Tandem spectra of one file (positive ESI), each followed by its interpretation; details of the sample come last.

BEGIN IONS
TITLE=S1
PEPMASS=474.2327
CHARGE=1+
85.0284 100 C4H5O2+
92.0414 4
97.0284 63 C5H5O2+
99.0439 4
103.0388 4 C4H7O3+
109.0286 7 C6H5O2+
115.0387 32 C5H7O3+
127.0389 47 C6H7O3+
133.0493 27 C5H9O4+
145.0495 58 C6H9O4+
145.1009 61 C11H13+
150.0763 5 C5H12NO4+
163.0597 7 C6H11O5+
193.0500 5 C10H9O4+
223.0595 8 C11H11O5+
241.0708 5 C11H13O6+
252.1842 4
259.0807 5 C11H15O7+
305.2895 5
315.2194 4
372.3873 4
END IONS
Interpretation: Likely formula C22H32O10 ([M+NH4]+, ion C22H36NO10+). Retention time: 166 s.

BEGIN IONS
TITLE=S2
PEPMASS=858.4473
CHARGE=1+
85.0282 5 C4H5O2+
87.0439 7 C4H7O2+
104.0705 19 C4H10NO2+
111.0803 6 C7H11O+
112.0759 5 C6H10NO+
122.0811 13 C4H12NO3+
135.0805 5 C9H11O+
137.0963 5 C9H13O+
149.0959 6 C10H13O+
174.1114 28 C8H16NO3+
189.1269 5 C13H17O+
190.1438 8 C9H20NO3+
216.1229 13 C10H18NO4+
234.1330 100 C10H20NO5+
294.1541 43 C12H24NO7+
325.2154 5 C22H29O2+
343.2263 5 C22H31O3+
367.2287 4
385.2357 5 C24H33O4+
481.2953 4 C30H41O5+
499.3037 7 C30H43O6+
560.3173 13 C28H48O11+•
END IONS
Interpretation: Ion formula C42H68NO17+; adduct and structure open. Retention time: 176 s.

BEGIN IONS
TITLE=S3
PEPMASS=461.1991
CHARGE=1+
229.0672 3
263.1059 11
317.0837 98 C11H18NaO9+
461.1986 100 C19H34NaO11+ (precursor)
END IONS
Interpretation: Likely formula C19H34O11 ([M+Na]+, ion C19H34NaO11+). Another ion of the same compound would help confirm this. Retention time: 178 s.

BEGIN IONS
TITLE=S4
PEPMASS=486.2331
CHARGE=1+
85.0284 20 C4H5O2+
97.0284 19 C5H5O2+
115.0386 12 C5H7O3+
127.0386 8 C6H7O3+
129.0697 14 C10H9+
133.0499 8 C5H9O4+
145.0495 11 C6H9O4+
157.1010 100 C12H13+
END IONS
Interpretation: Likely formula C23H32O10 ([M+NH4]+, ion C23H36NO10+). Retention time: 179 s.

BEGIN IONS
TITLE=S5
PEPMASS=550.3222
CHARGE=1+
81.0700 36 C6H9+
85.0283 7 C4H5O2+
91.0542 8 C7H7+
91.9086 7
93.0697 100 C7H9+
95.0854 36 C7H11+
105.0697 31 C8H9+
107.0853 38 C8H11+
109.1009 66 C8H13+
111.0802 20 C7H11O+
119.0855 30 C9H11+
121.1011 39 C9H13+
123.1165 9 C9H15+
133.1010 13 C10H13+
135.1164 44 C10H15+
145.0489 8 C6H9O4+
147.1164 72 C11H15+
161.1327 13 C12H17+
164.0244 6
203.1794 52 C15H23+
215.1921 7
348.0180 7
END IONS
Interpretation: Likely formula C26H44O11 ([M+NH4]+, ion C26H48NO11+). Likely class: Prenol lipids. Retention time: 187 s.

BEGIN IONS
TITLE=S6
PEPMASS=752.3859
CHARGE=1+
85.0284 5
95.0490 30 C6H7O+
97.0647 23 C6H9O+
107.0853 5 C8H11+
109.1009 5 C8H13+
111.0802 25 C7H11O+
123.0799 22 C8H11O+
135.0803 7 C9H11O+
139.0749 11 C8H11O2+
145.1007 4 C11H13+
161.0957 23 C11H13O+
175.1113 23 C12H15O+
203.1059 20 C13H15O2+
231.1013 13
255.1376 5
273.1128 5
355.1896 5
357.2055 6 C22H29O4+
453.2613 5
477.2622 42
495.2731 100 C30H39O6+
513.2839 60 C30H41O7+
END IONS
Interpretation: Level 3: related to the [M+NH4]+ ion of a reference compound, CC(=O)OC(C)(C)C=CC(=O)C(C)(O)C1C(O)CC2(C)C3CC=C4C(C=C(OC5OC(CO)C(O)C(O)C5O)C(=O)C4(C)C)C3(C)C(=O)CC12C, with +O (+15.9949 Da). Ion C38H58NO14+, neutral C38H54O14. The link is tentative. Retention time: 189 s.

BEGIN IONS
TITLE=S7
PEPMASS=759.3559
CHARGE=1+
94.0127 4
99.9082 3
115.1297 3
333.3062 4
351.1404 34 C16H24NaO7+
683.3426 39
759.3564 100 C38H56NaO14+ (precursor)
END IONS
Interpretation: Likely formula C38H56O14 ([M+Na]+, ion C38H56NaO14+). Retention time: 197 s.
Ranked candidates for C38H56O14 [M+Na]+: 0.09 CC(=O)OC(C)(C)C=CC(=O)C(C)(O)C1C(O)CC2(C)C3CC=C4C(CC(OC5OC(CO)C(O)C(O)C5O)C(=O)C4(C)C)C3(CO)C(=O)CC12C; 0.07 CC(C)(C=CC(=O)C(C)(O)C1C(O)CC2(C)C3CC=C4C(CC(OC5OC(CO)C(O)C(O)C5O)C(=O)C4(C)C)C3(C)C(=O)CC12C)OC(=O)CO (in silico); 0.04 CC(C)(O)C=CC(=O)C(C)(O)C1C(OC(=O)CO)CC2(C)C3CC=C4C(CC(OC5OC(CO)C(O)C(O)C5O)C(=O)C4(C)C)C3(C)C(=O)CC12C (in silico); 0.80 none of these

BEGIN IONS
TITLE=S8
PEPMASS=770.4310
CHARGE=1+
97.0643 5 C6H9O+
111.0802 32 C7H11O+
123.0797 5 C8H11O+
135.0800 20 C9H11O+
139.0750 8 C8H11O2+
147.1162 9 C11H15+
165.0902 8 C10H13O2+
183.1171 6 C14H15+
187.1113 7 C13H15O+
189.1269 9 C13H17O+
221.1332 5 C17H17+
263.1792 7 C20H23+
295.8526 5
323.2002 6 C22H27O2+
341.2082 6
369.2051 7 C23H29O4+
387.2150 9 C23H31O5+
389.9493 5
463.2840 10
481.2934 33
499.3032 100 C30H43O6+
749.0421 6
END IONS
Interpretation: Likely formula C39H60O14 ([M+NH4]+, ion C39H64NO14+). Retention time: 227 s.

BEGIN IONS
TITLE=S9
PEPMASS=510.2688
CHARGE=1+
85.0285 9 C4H5O2+
97.0281 3
109.1010 14 C8H13+
145.0494 3
157.1010 7 C12H13+
180.0866 8 C6H14NO5+
189.0899 7 C12H13O2+
203.1065 48 C13H15O2+
239.1792 8 C18H23+
285.1841 100 C19H25O2+
348.2168 15 C20H30NO4+
END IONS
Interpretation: Likely formula C26H36O9 ([M+NH4]+, ion C26H40NO9+). Retention time: 227 s.
Ranked candidates for C26H36O9 [M+NH4]+: 0.19 CC(C(=O)O)c1ccc2c(c1)CCC1C(C)(C(=O)OC3OC(CO)C(O)C(O)C3O)CCCC21C (in silico); 0.81 none of these

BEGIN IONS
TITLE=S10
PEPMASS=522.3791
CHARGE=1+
86.0963 52 C5H12N+
93.0699 6 C7H9+
116.9247 5
132.1019 82 C6H14NO2+
159.1172 6 C12H15+
171.1172 6 C13H15+
183.1183 6
199.1483 9 C15H19+
209.1332 11 C16H17+
213.1631 10 C16H21+
214.1435 8 C11H20NO3+
224.1791 5
227.1432 8 C16H19O+
227.1779 6 C17H23+
319.2420 28
337.2515 81
468.3465 100 C30H46NO3+
END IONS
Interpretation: [M+H]+ of C30H51NO6: Leucocholic acid, CC(C)CC(NC(=O)CCC(C)C1CCC2C3C(O)CC4CC(O)CCC4(C)C3CC(O)C12C)C(=O)O, or an isomer much like it. Retention time: 271 s.
Ranked candidates for C30H51NO6 [M+H]+: 0.08 Leucocholic acid, CC(C)CC(NC(=O)CCC(C)C1CCC2C3C(O)CC4CC(O)CCC4(C)C3CC(O)C12C)C(=O)O; 0.06 Ile-CA, CCC(C)C(NC(=O)CCC(C)C1CCC2C3C(O)CC4CC(O)CCC4(C)C3CC(O)C12C)C(=O)O; 0.06 CC(CCC(=O)NCCCCCC(=O)O)C1CCC2C3C(O)CC4CC(O)CCC4(C)C3CC(O)C12C; 0.03 CCC(C)C(NC(=O)CCC(C)C1CCC2C3CC(O)C4CC(O)CCC4(C)C3CC(O)C12C)C(=O)O; 0.03 COC(=O)C(NC(=O)CCC(C)C1CCC2C3C(O)CC4CC(O)CCC4(C)C3CC(O)C12C)C(C)C; 0.74 none of these

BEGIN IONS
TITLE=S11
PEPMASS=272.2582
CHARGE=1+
86.0600 6 C4H8NO+
100.0756 18 C5H10NO+
195.1375 3
254.2473 100 C16H32NO+
272.2578 26 C16H34NO2+ (precursor)
END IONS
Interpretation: Likely formula C16H33NO2 ([M+H]+, ion C16H34NO2+). Retention time: 273 s.
Ranked candidates for C16H33NO2 [M+H]+: 0.11 CCCCCCCCCCCCN1CCOC(O)C1 (in silico); 0.89 none of these

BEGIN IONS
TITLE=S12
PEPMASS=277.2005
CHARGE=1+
87.0440 100 C4H7O2+
94.8929 5
115.1116 52 C7H15O+
117.0907 29 C6H13O2+
172.8096 6
173.1534 38 C10H21O2+
END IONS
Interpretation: Likely formula C14H28O5 ([M+H]+, ion C14H29O5+). Retention time: 293 s.

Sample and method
Organism or sample type: Cucumis melo and Bacillus subtilis
Mass spectrometer: Q Exactive
Study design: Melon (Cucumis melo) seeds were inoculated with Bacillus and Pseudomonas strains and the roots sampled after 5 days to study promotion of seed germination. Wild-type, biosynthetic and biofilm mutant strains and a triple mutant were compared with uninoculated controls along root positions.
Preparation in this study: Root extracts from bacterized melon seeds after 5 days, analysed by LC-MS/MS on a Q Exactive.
Strain: FZB42
Setting: root position: mitad
Time: 5 days
Genotype: bmyA fen double knockout
Material: seed root
Title: Bacterized roots 3
Tags: bacterial interactions
Repository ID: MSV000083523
